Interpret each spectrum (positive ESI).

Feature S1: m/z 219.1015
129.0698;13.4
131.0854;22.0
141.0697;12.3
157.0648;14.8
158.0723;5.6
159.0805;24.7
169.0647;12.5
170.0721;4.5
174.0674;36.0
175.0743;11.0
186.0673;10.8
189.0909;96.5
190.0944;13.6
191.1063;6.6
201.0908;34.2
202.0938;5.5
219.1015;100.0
The ion is C13H15O3+. It comes off at 2.5 min.
Peak formulas, by exact mass: 129.0698: C10H9+ loss of C3H6O3; 131.0854: C10H11+ loss of C3H4O3; 141.0697: C11H9+ loss of C2H6O3; 157.0648: C11H9O+ loss of C2H6O2; 159.0805: C11H11O+ loss of C2H4O2; 169.0647: C12H9O+ loss of CH6O2; 174.0674: C11H10O2+•; 175.0743: C11H11O2+ loss of C2H4O; 186.0673: C12H10O2+•; 189.0909: C12H13O2+ loss of CH2O; 191.1063: C12H15O2+ loss of CO; 201.0908: C13H13O2+ loss of H2O; 219.1015: C13H15O3+ (precursor)

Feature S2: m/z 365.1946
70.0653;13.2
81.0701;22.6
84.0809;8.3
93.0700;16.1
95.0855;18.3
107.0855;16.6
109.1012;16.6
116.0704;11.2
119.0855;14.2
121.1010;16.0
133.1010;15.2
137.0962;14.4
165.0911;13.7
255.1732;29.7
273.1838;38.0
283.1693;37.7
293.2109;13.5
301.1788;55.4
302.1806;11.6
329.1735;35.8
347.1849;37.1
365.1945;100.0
Formula only (level 4): C20H28O6, [M+H]+. It comes off at 2.5 min.
Peak formulas, by exact mass: 81.0701: C6H9+; 93.0700: C7H9+; 95.0855: C7H11+; 107.0855: C8H11+; 109.1012: C8H13+; 119.0855: C9H11+; 121.1010: C9H13+; 133.1010: C10H13+; 137.0962: C9H13O+; 165.0911: C10H13O2+; 255.1732: C18H23O+; 273.1838: C18H25O2+ loss of C2H4O4; 283.1693: C19H23O2+ loss of CH6O4; 293.2109: C18H29O3+ loss of C2O3; 301.1788: C19H25O3+ loss of CH2O2 + H2O; 329.1735: C20H25O4+ loss of 2 H2O; 347.1849: C20H27O5+ loss of H2O; 365.1945: C20H29O6+ (precursor)

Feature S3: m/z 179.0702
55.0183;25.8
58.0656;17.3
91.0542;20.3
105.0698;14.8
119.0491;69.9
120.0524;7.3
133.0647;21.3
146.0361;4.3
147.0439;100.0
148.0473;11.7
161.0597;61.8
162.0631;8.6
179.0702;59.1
Neutral formula C10H10O3 ([M+H]+); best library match Coniferyl aldehyde, SMILES C(=O)C=Cc1ccc(O)c(OC)c1. Regioisomers cannot be ruled out by MS2. It comes off at 2.6 min.
Peak formulas, by exact mass: 55.0183: C3H3O+; 91.0542: C7H7+ benzyl/tropylium; 105.0698: C8H9+ loss of C2H2O3; 119.0491: C8H7O+ loss of C2H4O2; 133.0647: C9H9O+ loss of CH2O2; 147.0439: C9H7O2+ coumaroyl acylium; 161.0597: C10H9O2+ loss of H2O; 179.0702: C10H11O3+ (precursor)

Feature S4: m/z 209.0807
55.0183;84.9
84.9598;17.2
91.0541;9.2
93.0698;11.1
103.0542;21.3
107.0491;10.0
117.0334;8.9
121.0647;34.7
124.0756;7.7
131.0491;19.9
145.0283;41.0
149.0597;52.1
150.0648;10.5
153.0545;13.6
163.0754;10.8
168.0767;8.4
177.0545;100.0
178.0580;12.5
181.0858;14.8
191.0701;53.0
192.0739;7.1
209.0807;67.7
Tentative: Sinapaldehyde (C11H12O4, [M+H]+), COc1cc(C=CC=O)cc(OC)c1O, or a close isomer. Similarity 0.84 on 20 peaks. It comes off at 2.6 min.
Peak formulas, by exact mass: 55.0183: C3H3O+; 91.0541: C7H7+; 93.0698: C7H9+; 103.0542: C8H7+; 107.0491: C7H7O+; 117.0334: C8H5O+ loss of C3H8O3; 121.0647: C8H9O+ loss of C3H4O3; 131.0491: C9H7O+ loss of C2H6O3; 145.0283: C9H5O2+ loss of C2H8O2; 149.0597: C9H9O2+ loss of C2H4O2; 153.0545: C8H9O3+ loss of C3H4O; 177.0545: C10H9O3+ loss of CH4O; 191.0701: C11H11O3+ loss of H2O; 209.0807: C11H13O4+ (precursor)

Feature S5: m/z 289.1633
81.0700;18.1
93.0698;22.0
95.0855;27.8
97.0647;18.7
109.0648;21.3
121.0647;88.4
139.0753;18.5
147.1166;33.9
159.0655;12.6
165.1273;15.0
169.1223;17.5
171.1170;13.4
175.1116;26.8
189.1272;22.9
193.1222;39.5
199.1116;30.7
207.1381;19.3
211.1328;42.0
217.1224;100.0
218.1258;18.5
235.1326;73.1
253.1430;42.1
Ion C14H25O6+, likely [M+H]+ of C14H24O6; structure open. It comes off at 2.7 min.
Peak formulas, by exact mass: 81.0700: C6H9+; 93.0698: C7H9+; 95.0855: C7H11+; 97.0647: C6H9O+; 109.0648: C7H9O+; 121.0647: C8H9O+; 139.0753: C8H11O2+; 147.1166: C11H15+; 159.0655: C7H11O4+; 165.1273: C11H17O+; 169.1223: C10H17O2+; 171.1170: C13H15+; 175.1116: C12H15O+; 189.1272: C13H17O+; 193.1222: C12H17O2+ loss of C2H8O4; 199.1116: C14H15O+ loss of H10O5; 207.1381: C13H19O2+ loss of CH6O4; 211.1328: C12H19O3+ loss of C2H6O3; 217.1224: C14H17O2+ loss of H8O4; 235.1326: C14H19O3+ loss of 3 H2O; 253.1430: C14H21O4+ loss of 2 H2O
Structure candidates for C14H24O6 [M+H]+, most likely first: 0.30 3,10-dihydroxy-4,9-dimethyldodec-6-enedioic acid, CC(CC=CCC(C)C(O)CC(=O)O)C(O)CC(=O)O; 0.70 something else

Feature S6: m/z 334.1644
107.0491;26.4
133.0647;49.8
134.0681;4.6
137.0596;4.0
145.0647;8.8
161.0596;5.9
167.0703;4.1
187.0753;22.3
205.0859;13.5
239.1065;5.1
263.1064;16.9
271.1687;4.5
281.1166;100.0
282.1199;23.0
Ion C18H24NO5+, likely [M+NH4]+ of C18H20O5; structure open. It comes off at 2.7 min.
Peak formulas, by exact mass: 107.0491: C7H7O+; 133.0647: C9H9O+; 137.0596: C8H9O2+; 145.0647: C10H9O+; 161.0596: C10H9O2+; 167.0703: C9H11O3+; 187.0753: C12H11O2+; 205.0859: C12H13O3+; 239.1065: C16H15O2+ loss of C2H9NO3; 263.1064: C18H15O2+ loss of H9NO3; 281.1166: C18H17O3+ loss of 2 H2O + NH3

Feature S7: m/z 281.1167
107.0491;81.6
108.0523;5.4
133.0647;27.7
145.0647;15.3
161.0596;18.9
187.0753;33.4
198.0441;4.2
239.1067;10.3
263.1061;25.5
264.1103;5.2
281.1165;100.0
The ion is C18H17O3+. It comes off at 2.7 min.
Peak formulas, by exact mass: 107.0491: C7H7O+; 133.0647: C9H9O+; 145.0647: C10H9O+; 161.0596: C10H9O2+; 187.0753: C12H11O2+ loss of C6H6O; 239.1067: C16H15O2+ loss of C2H2O; 263.1061: C18H15O2+ loss of H2O; 281.1165: C18H17O3+ (precursor)

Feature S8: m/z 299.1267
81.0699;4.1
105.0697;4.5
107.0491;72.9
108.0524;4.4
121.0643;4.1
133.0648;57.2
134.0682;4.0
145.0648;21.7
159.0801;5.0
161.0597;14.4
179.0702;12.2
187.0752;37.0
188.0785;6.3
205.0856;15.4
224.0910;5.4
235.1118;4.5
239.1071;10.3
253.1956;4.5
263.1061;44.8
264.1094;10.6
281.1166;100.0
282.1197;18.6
Level 3: C18H18O4 | [M+H]+ | Enterolactone or isomer | O=C1OCC(Cc2cccc(O)c2)C1Cc1cccc(O)c1. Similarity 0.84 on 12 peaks. It comes off at 2.7 min.
Peak formulas, by exact mass: 107.0491: C7H7O+; 133.0648: C9H9O+; 145.0648: C10H9O+; 159.0801: C11H11O+; 161.0597: C10H9O2+; 179.0702: C10H11O3+; 187.0752: C12H11O2+; 205.0856: C12H13O3+ loss of C6H6O; 235.1118: C17H15O+ loss of CH2O2 + H2O; 239.1071: C16H15O2+ loss of C2H4O2; 263.1061: C18H15O2+ loss of 2 H2O; 281.1166: C18H17O3+ loss of H2O

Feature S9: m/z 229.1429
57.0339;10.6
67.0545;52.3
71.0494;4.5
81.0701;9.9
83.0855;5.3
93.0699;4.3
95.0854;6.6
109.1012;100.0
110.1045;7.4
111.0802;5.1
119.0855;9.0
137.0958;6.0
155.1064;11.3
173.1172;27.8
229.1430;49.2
Ion C12H21O4+, likely [M+H]+ of C12H20O4; structure open. It comes off at 2.7 min.
Peak formulas, by exact mass: 57.0339: C3H5O+; 67.0545: C5H7+; 71.0494: C4H7O+; 81.0701: C6H9+; 83.0855: C6H11+; 93.0699: C7H9+; 95.0854: C7H11+; 109.1012: C8H13+; 111.0802: C7H11O+; 119.0855: C9H11+; 137.0958: C9H13O+ loss of C3H8O3; 155.1064: C9H15O2+ loss of C3H6O2; 173.1172: C9H17O3+ loss of C3H4O; 229.1430: C12H21O4+ (precursor)

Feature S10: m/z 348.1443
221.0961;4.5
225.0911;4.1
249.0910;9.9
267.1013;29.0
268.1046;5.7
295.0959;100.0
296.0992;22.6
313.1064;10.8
Ion C18H22NO6+, likely [M+NH4]+ of C18H18O6; structure open. It comes off at 2.8 min.
Peak formulas, by exact mass: 221.0961: C16H13O+; 225.0911: C15H13O2+; 249.0910: C17H13O2+ loss of CH9NO4; 267.1013: C17H15O3+ loss of CH7NO3; 295.0959: C18H15O4+ loss of 2 H2O + NH3; 313.1064: C18H17O5+ loss of H2O + NH3

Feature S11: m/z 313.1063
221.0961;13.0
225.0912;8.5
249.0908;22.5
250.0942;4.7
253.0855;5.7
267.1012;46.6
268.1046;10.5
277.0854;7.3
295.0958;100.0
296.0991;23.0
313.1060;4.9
The ion is C18H17O5+. It comes off at 2.8 min.
Peak formulas, by exact mass: 221.0961: C16H13O+ loss of C2H4O4; 225.0912: C15H13O2+ loss of C3H4O3; 249.0908: C17H13O2+ loss of CH2O2 + H2O; 253.0855: C16H13O3+ loss of C2H4O2; 267.1012: C17H15O3+ loss of CH2O2; 277.0854: C18H13O3+ loss of 2 H2O; 295.0958: C18H15O4+ loss of H2O; 313.1060: C18H17O5+ (precursor)

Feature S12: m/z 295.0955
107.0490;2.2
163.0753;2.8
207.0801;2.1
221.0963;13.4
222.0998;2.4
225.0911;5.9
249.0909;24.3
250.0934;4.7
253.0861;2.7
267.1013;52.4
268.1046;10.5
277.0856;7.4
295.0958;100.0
The ion is C18H15O4+. It comes off at 2.8 min.
Peak formulas, by exact mass: 107.0490: C7H7O+; 163.0753: C10H11O2+; 207.0801: C15H11O+ loss of C3H4O3; 221.0963: C16H13O+ loss of C2H2O3; 225.0911: C15H13O2+ loss of C3H2O2; 249.0909: C17H13O2+ loss of CH2O2; 253.0861: C16H13O3+ loss of C2H2O; 267.1013: C17H15O3+ loss of CO; 277.0856: C18H13O3+ loss of H2O; 295.0958: C18H15O4+ (precursor)

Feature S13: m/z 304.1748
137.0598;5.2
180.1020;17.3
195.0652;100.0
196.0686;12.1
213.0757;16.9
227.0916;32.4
Unknown. It comes off at 2.8 min.

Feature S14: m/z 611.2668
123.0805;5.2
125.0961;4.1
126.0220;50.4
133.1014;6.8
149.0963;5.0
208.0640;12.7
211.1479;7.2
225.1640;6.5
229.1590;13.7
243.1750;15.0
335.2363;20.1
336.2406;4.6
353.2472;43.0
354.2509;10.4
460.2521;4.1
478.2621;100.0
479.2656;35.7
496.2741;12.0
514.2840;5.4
Ion C26H47N2O10S2+, likely [M+NH4]+ of C26H43NO10S2; structure open. It comes off at 2.9 min.
Peak formulas, by exact mass: 123.0805: C8H11O+; 125.0961: C8H13O+; 126.0220: C2H8NO3S+; 133.1014: C10H13+; 149.0963: C10H13O+; 208.0640: C7H14NO4S+; 211.1479: C16H19+; 225.1640: C17H21+; 229.1590: C16H21O+; 243.1750: C17H23O+; 496.2741: C23H46NO6S2+; 514.2840: C26H44NO7S+ loss of H3NO3S
Structure candidates for C26H43NO10S2 [M+NH4]+, most likely first: 0.10 Taurocholenate sulfate, CC(C=CC(=O)NCCS(=O)(=O)O)C1CCC2C3C(O)CC4CC(OS(=O)(=O)O)CCC4(C)C3CC(O)C12C; 0.07 CC(CCC(=O)NCCS(=O)(=O)O)C1CCC2C3C(OS(=O)(=O)O)CC4CC(=O)CCC4(C)C3CC(O)C12C (in silico); 0.04 CC(CCC(=O)NCCS(=O)(=O)O)C1CCC2C3C(O)CC4CC(=O)CCC4(C)C3CC(OS(=O)(=O)O)C12C (in silico); 0.79 something else

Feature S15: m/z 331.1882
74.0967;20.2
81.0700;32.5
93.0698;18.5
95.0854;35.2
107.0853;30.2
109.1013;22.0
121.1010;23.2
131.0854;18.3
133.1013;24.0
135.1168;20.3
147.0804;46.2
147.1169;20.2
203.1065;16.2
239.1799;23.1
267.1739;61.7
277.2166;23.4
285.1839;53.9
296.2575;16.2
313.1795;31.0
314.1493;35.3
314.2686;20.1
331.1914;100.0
The ion is C20H27O4+. It comes off at 2.9 min.
Peak formulas, by exact mass: 81.0700: C6H9+; 93.0698: C7H9+; 95.0854: C7H11+; 107.0853: C8H11+; 109.1013: C8H13+; 121.1010: C9H13+; 131.0854: C10H11+; 133.1013: C10H13+; 135.1168: C10H15+; 147.0804: C10H11O+; 147.1169: C11H15+; 203.1065: C13H15O2+; 239.1799: C18H23+ loss of C2H4O4; 267.1739: C19H23O+ loss of CH2O2 + H2O; 285.1839: C19H25O2+ loss of CH2O2; 313.1795: C20H25O3+ loss of H2O; 331.1914: C20H27O4+ (precursor)

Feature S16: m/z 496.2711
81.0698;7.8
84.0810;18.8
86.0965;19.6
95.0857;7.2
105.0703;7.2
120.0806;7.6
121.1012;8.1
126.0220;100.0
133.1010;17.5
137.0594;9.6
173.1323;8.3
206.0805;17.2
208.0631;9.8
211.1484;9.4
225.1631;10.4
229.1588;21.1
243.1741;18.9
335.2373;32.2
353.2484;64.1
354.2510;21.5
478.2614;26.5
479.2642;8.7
Ion C26H42NO6S+, likely [M+H]+ of C26H41NO6S; structure open. Likely class: Steroids and steroid derivatives. It comes off at 2.9 min.
Peak formulas, by exact mass: 81.0698: C6H9+; 84.0810: C5H10N+; 86.0965: C5H12N+; 95.0857: C7H11+; 105.0703: C8H9+; 120.0806: C8H10N+; 121.1012: C9H13+; 126.0220: C2H8NO3S+; 133.1010: C10H13+; 137.0594: C8H9O2+; 173.1323: C13H17+; 206.0805: C11H12NO3+; 208.0631: C7H14NO4S+; 211.1484: C16H19+; 225.1631: C17H21+; 229.1588: C16H21O+; 243.1741: C17H23O+; 335.2373: C24H31O+; 478.2614: C26H40NO5S+ loss of H2O
Structure candidates for C26H41NO6S [M+H]+, most likely first: 0.12 CC(CCC(=O)NCCS(=O)(=O)O)C1CCC2C3CCC4CC(=O)CCC4(C)C3=CC(O)C12C (in silico); 0.04 CC(CCC(=O)NCCS(=O)(=O)O)C1CCC2C3CC(O)C4=CC(=O)CCC4(C)C3CCC12C (in silico); 0.84 something else

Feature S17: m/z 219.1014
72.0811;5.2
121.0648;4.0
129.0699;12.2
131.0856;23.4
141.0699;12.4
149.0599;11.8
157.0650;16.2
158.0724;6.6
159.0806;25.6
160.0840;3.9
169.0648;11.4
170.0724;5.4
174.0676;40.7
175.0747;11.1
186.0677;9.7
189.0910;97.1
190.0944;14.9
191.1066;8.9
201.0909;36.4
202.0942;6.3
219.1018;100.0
The ion is C13H15O3+. It comes off at 2.9 min.
Peak formulas, by exact mass: 121.0648: C8H9O+ loss of C5H6O2; 129.0699: C10H9+ loss of C3H6O3; 131.0856: C10H11+ loss of C3H4O3; 141.0699: C11H9+ loss of C2H6O3; 149.0599: C9H9O2+ loss of C4H6O; 157.0650: C11H9O+ loss of C2H6O2; 159.0806: C11H11O+ loss of C2H4O2; 169.0648: C12H9O+ loss of CH6O2; 174.0676: C11H10O2+•; 175.0747: C11H11O2+ loss of C2H4O; 186.0677: C12H10O2+•; 189.0910: C12H13O2+ loss of CH2O; 191.1066: C12H15O2+ loss of CO; 201.0909: C13H13O2+ loss of H2O; 219.1018: C13H15O3+ (precursor)

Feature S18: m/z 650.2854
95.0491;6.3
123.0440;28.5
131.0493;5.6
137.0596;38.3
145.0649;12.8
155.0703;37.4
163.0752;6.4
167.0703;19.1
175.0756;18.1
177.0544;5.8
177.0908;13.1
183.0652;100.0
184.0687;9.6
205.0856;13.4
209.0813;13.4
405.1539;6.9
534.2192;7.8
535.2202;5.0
No annotation. It comes off at 3.0 min.

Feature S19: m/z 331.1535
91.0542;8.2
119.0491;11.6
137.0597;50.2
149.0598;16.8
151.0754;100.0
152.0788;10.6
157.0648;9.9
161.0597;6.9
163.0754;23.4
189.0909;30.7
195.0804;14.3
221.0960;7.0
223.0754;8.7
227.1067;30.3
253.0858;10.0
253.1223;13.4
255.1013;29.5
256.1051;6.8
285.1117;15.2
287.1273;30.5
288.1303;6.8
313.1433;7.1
The ion is C19H23O5+. It comes off at 3.0 min.
Peak formulas, by exact mass: 91.0542: C7H7+; 119.0491: C8H7O+; 137.0597: C8H9O2+; 149.0598: C9H9O2+; 151.0754: C9H11O2+; 157.0648: C11H9O+; 161.0597: C10H9O2+; 163.0754: C10H11O2+; 189.0909: C12H13O2+; 195.0804: C14H11O+; 221.0960: C16H13O+; 227.1067: C15H15O2+; 253.0858: C16H13O3+ loss of C3H10O2; 253.1223: C17H17O2+ loss of C2H6O3; 255.1013: C16H15O3+ loss of C3H8O2; 285.1117: C17H17O4+ loss of C2H6O; 287.1273: C17H19O4+ loss of C2H4O; 313.1433: C19H21O4+ loss of H2O

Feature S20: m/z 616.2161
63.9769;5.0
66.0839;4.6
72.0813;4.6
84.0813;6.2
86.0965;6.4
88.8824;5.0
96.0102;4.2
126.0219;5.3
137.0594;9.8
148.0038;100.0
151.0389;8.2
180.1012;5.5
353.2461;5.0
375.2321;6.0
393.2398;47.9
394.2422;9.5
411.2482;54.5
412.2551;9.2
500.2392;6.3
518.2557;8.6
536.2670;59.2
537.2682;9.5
Ion C26H43NNaO10S2+, likely [M+Na]+ of C26H43NO10S2; structure open. It comes off at 3.0 min.
Peak formulas, by exact mass: 72.0813: C4H10N+; 84.0813: C5H10N+; 86.0965: C5H12N+; 96.0102: CH6NO2S+; 126.0219: C2H8NO3S+; 137.0594: C8H9O2+; 151.0389: C8H7O3+; 180.1012: C10H14NO2+; 411.2482: C24H36NaO4+; 412.2551: C18H38NO9+; 518.2557: C26H41NNaO6S+ loss of H2O4S; 536.2670: C26H43NNaO7S+ loss of SO3
Structure candidates for C26H43NO10S2 [M+Na]+, most likely first: 0.07 CC(CCC(=O)NCCS(=O)(=O)O)C1CCC2C3C(=O)CC4CC(OS(=O)(=O)O)CCC4(C)C3CC(O)C12C (in silico); 0.04 CC(CCC(=O)NCCS(=O)(=O)O)C1CCC2C3C(OS(=O)(=O)O)CC4CC(=O)CCC4(C)C3CC(O)C12C (in silico); 0.89 something else

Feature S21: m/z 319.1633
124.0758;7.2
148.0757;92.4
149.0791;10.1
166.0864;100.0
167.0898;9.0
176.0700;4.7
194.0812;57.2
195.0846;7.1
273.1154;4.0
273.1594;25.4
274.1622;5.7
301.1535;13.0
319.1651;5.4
Ion C17H23N2O4+, likely [M+H]+ of C17H22N2O4; structure open. It comes off at 3.0 min.
Peak formulas, by exact mass: 124.0758: C7H10NO+; 148.0757: C9H10NO+; 166.0864: C9H12NO2+; 176.0700: C10H10NO2+; 194.0812: C10H12NO3+; 273.1594: C16H21N2O2+ loss of CH2O2; 301.1535: C17H21N2O3+ loss of H2O; 319.1651: C17H23N2O4+ (precursor)

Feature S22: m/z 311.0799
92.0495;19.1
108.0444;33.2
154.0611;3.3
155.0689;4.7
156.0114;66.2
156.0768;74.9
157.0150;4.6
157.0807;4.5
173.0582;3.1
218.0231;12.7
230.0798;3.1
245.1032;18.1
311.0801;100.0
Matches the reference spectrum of Sulfadimethoxine. Formula C12H14N4O4S, ion [M+H]+, structure COc1cc(NS(=O)(=O)c2ccc(N)cc2)nc(OC)n1. The spectrum does not separate it from Sulfadoxine (COc1ncnc(NS(=O)(=O)c2ccc(N)cc2)c1OC). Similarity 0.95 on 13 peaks. It comes off at 3.0 min.
Peak formulas, by exact mass: 92.0495: C6H6N+; 108.0444: C6H6NO+; 154.0611: C6H8N3O2+; 156.0114: C6H6NO2S+; 156.0768: C6H10N3O2+; 218.0231: C6H8N3O4S+ loss of C6H7N; 245.1032: C12H13N4O2+ loss of H2O2S; 311.0801: C12H15N4O4S+ (precursor)

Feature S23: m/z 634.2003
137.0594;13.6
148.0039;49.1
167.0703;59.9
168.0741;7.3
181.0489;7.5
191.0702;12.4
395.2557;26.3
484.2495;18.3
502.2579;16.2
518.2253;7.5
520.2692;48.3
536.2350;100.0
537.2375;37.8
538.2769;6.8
No confident match or formula. It comes off at 3.1 min.

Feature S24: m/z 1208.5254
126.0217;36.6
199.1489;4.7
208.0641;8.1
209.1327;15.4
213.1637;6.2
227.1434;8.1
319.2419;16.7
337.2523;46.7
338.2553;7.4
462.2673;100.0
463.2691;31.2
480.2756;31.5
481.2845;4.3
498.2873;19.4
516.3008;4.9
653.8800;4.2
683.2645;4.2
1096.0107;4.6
No confident match or formula. It comes off at 3.1 min.

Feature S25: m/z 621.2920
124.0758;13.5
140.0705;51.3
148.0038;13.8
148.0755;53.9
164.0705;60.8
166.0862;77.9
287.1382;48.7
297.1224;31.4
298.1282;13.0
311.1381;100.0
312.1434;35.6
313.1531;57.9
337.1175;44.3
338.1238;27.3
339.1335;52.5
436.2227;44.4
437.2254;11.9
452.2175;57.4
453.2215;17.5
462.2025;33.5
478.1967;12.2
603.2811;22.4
Ion C33H41N4O8+, likely [M+H]+ of C33H40N4O8; structure open. It comes off at 3.1 min.
Peak formulas, by exact mass: 124.0758: C7H10NO+; 140.0705: C7H10NO2+; 148.0755: C9H10NO+; 164.0705: C9H10NO2+; 166.0862: C9H12NO2+; 287.1382: C16H19N2O3+; 297.1224: C17H17N2O3+; 311.1381: C18H19N2O3+; 313.1531: C18H21N2O3+; 337.1175: C19H17N2O4+; 338.1238: C16H20NO7+; 339.1335: C19H19N2O4+; 436.2227: C25H30N3O4+; 452.2175: C25H30N3O5+; 462.2025: C26H28N3O5+; 478.1967: C26H28N3O6+; 603.2811: C33H39N4O7+ loss of H2O

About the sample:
Organism: Mus musculus
MS platform: Q Exactive
Study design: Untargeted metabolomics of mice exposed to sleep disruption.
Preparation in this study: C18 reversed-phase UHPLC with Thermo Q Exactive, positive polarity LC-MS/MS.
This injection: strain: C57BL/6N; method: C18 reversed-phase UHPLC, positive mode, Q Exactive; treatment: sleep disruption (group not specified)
Study: ONR MouseStudy
MassIVE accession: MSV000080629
